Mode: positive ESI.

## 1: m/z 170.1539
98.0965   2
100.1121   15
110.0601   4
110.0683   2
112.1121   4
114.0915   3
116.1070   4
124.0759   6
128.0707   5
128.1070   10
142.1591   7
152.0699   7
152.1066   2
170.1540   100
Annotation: Composition C10H20NO+; not identified further. Confidence 1.00. It comes off at 137 s.
Assigned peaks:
170.1540 C10H20NO+ precursor
142.1591 C9H20N+
128.1070 C7H14NO+
116.1070 C6H14NO+
114.0915 C6H12NO+
112.1121 C7H14N+
100.1121 C6H14N+
98.0965 C6H12N+

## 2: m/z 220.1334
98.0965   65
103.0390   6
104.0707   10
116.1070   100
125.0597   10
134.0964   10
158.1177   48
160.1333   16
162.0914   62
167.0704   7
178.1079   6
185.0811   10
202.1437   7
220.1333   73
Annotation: Composition C13H18NO2+; not identified further. Confidence 0.96. It comes off at 138 s.
Assigned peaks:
220.1333 C13H18NO2+ precursor
162.0914 C10H12NO+
134.0964 C9H12N+
125.0597 C7H9O2+
116.1070 C6H14NO+
104.0707 C4H10NO2+
98.0965 C6H12N+

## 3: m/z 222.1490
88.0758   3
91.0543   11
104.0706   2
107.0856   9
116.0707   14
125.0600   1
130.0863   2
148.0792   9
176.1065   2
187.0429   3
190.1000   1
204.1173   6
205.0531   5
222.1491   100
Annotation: Composition C13H20NO2+; not identified further. Confidence 0.99. It comes off at 139 s.
Assigned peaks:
222.1491 C13H20NO2+ precursor
176.1065 C11H14NO+
130.0863 C6H12NO2+
125.0600 C7H9O2+
116.0707 C5H10NO2+
107.0856 C8H11+
104.0706 C4H10NO2+
91.0543 C7H7+
88.0758 C4H10NO+

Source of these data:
Source given for the study: environmental samples
Instrument: Q Exactive
Study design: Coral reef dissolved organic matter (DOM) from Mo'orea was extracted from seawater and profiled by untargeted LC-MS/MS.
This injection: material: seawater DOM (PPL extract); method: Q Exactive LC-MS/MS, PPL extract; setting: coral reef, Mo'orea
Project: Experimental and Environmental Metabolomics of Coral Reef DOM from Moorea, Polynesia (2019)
